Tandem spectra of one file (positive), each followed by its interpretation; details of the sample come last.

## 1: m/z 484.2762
strong (>30%): 70.065 [C4H8N+] 213.123 [C10H17N2O3+]
medium (5-30%): 116.071 [C5H10NO2+] 143.118 [C7H15N2O+] 171.113 [C8H15N2O2+] 199.107 [C9H15N2O3+] 314.170 [C14H24N3O5+]
weak (<5%): 72.081 [C4H10N+] 74.060 127.086 153.102 155.081 181.097 214.126 237.123 272.160 296.159
Assignment: Ion C22H38N5O7+, likely [M+H]+ of C22H37N5O7; structure open. Likely class: Polypeptides. Confidence 1.00. RT 1.8 min.
Chance of each structure for C22H37N5O7 [M+H]+: CC(N)C(=O)NC(C(=O)NC(C(=O)N1CCCC1C(=O)N1CCCC1C(=O)O)C(C)O)C(C)C (in silico): 0.16 | something else: 0.84

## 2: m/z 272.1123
strong (>30%): 82.065 [C5H8N+] 126.055 [C6H8NO2+] 150.055 [C8H8NO2+]
medium (5-30%): 71.049 [C4H7O+] 75.044 [C3H7O2+] 84.960 85.029 [C4H5O2+] 96.081 [C6H10N+] 101.060 [C5H9O2+] 108.044 [C6H6NO+] 124.076 [C7H10NO+] 129.055 [C6H9O3+] 168.065 [C8H10NO3+] 174.091 [C11H12NO+ loss of CH6O5] 174.900 192.066 [C10H10NO3+ loss of C2H8O3] 192.911 203.023 210.921 220.905 238.916 248.900 254.102 [C12H16NO5+ loss of H2O] 266.911
weak (<5%): 69.034 [C4H5O+] 83.049 [C5H7O+] 94.065 [C6H8N+] 187.057
Assignment: Ion C12H18NO6+, likely [M+H]+ of C12H17NO6; structure open. Confidence 0.98. RT 1.8 min.

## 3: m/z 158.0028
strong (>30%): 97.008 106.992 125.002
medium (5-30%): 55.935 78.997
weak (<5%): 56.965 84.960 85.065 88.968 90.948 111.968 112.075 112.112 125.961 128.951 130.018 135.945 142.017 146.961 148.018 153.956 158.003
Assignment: No annotation. RT 1.8 min.

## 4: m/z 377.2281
strong (>30%): 164.107 [C10H14NO+] 323.196 [C17H27N2O4+ loss of 3 H2O]
medium (5-30%): 72.081 [C4H10N+] 86.096 [C5H12N+] 166.123 [C10H16NO+] 178.123 [C11H16NO+] 182.117 [C10H16NO2+] 200.128 [C10H18NO3+] 275.110 277.190 [C16H25N2O2+] 324.199 341.207 [C17H29N2O5+ loss of 2 H2O] 359.218 [C17H31N2O6+ loss of H2O]
weak (<5%): 83.049 95.049 110.060 126.091 132.102 180.138 196.133 214.144 [C11H20NO3+] 215.147 224.128 231.170 [C11H23N2O3+] 241.154 [C12H21N2O3+] 319.135 322.184 340.194
Assignment: Ion C17H33N2O7+, likely [M+H]+ of C17H32N2O7; structure open. Confidence 0.93. RT 1.8 min.

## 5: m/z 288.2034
strong (>30%): 70.065 [C4H8N+] 90.977 129.102 [C6H13N2O+] 143.118 [C7H15N2O+] 144.081 [C10H10N+] 175.119 [C6H15N4O2+] 288.202 [C12H26N5O3+ precursor]
medium (5-30%): 60.056 72.081 [C4H10N+] 84.960 86.096 [C5H12N+] 108.044 [C6H6NO+] 112.087 [C5H10N3+] 118.086 [C5H12NO2+] 121.065 [C8H9O+] 128.107 [C7H14NO+] 132.102 [C6H14NO2+] 157.097 [C7H13N2O2+] 157.109 [C6H13N4O+] 169.097 [C8H13N2O2+] 171.113 [C8H15N2O2+] 200.023 220.934 228.170 [C11H22N3O2+ loss of CH4N2O] 229.154 [C11H21N2O3+ loss of CH5N3] 271.176 [C12H23N4O3+ loss of NH3]
weak (<5%): 116.071 [C5H10NO2+] 158.092 [C6H12N3O2+]
Assignment: Ion C12H26N5O3+, likely [M+H]+ of C12H25N5O3; structure open. Confidence 0.93. RT 1.9 min.
Chance of each structure for C12H25N5O3 [M+H]+: Arginylleucine, CC(C)CC(NC(=O)C(N)CCCNC(=N)N)C(=O)O: 0.21 | CCC(C)C(NC(=O)C(N)CCCN=C(N)N)C(=O)O: 0.05 | something else: 0.74

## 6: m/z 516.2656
strong (>30%): 70.065 [C4H8N+] 141.102 [C7H13N2O+] 169.097 [C8H13N2O2+] 288.155 [C12H22N3O5+]
medium (5-30%): 86.097 [C5H12N+] 173.092 [C7H13N2O3+] 191.102 [C7H15N2O4+] 201.123 [C9H17N2O3+] 270.144 [C12H20N3O4+]
weak (<5%): 71.069 120.065 130.050 170.100 183.113 187.108 229.118 [C10H17N2O4+] 289.158 326.171 457.915
Assignment: Ion C22H38N5O9+, likely [M+H]+ of C22H37N5O9; structure open. Confidence 1.00. RT 1.9 min.
Chance of each structure for C22H37N5O9 [M+H]+: CC(C)CC(NC(=O)C(N)CC(=O)O)C(=O)N1CCCC1C(=O)NC(C)C(=O)NC(C(=O)O)C(C)O (in silico): 0.06 | CCC(C)C(NC(=O)C(N)CC(=O)O)C(=O)N1CCCC1C(=O)NC(C)C(=O)NC(C(=O)O)C(C)O (in silico): 0.05 | something else: 0.89

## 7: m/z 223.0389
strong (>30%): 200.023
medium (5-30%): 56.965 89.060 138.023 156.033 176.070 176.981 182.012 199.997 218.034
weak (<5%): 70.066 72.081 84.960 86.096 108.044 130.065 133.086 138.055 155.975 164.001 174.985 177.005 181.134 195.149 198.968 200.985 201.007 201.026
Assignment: No confident match or formula. RT 1.9 min.

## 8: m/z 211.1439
strong (>30%): 211.144 [C11H19N2O2+ precursor]
medium (5-30%): 56.965 70.065 [C4H8N+] 82.065 [C5H8N+] 84.960 86.096 [C5H12N+] 97.076 [C5H9N2+] 108.044 [C6H6NO+] 120.081 [C8H10N+ loss of C3H9NO2] 150.091 [C9H12NO+ loss of C2H7NO] 164.107 [C10H14NO+ loss of CH5NO] 165.007 166.086 [C9H12NO2+ loss of C2H7N] 189.033 200.023 201.007 201.026 206.040
weak (<5%): 84.081 [C5H10N+] 98.060 [C5H8NO+] 100.076 [C5H10NO+] 102.970 161.958 168.102 [C9H14NO2+ loss of C2H5N] 182.118 [C10H16NO2+ loss of CH3N] 182.997 183.017 192.102
Assignment: The ion is C11H19N2O2+. Confidence 1.00. RT 1.9 min.

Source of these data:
Species: Homo sapiens
Acquired on: Q Exactive
Study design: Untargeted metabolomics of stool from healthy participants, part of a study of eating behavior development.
Method: C18 RP-UHPLC, Q Exactive, positive mode
Extract: ethanol-water (9:1)
Material: stool
Clinical group: healthy
Dataset: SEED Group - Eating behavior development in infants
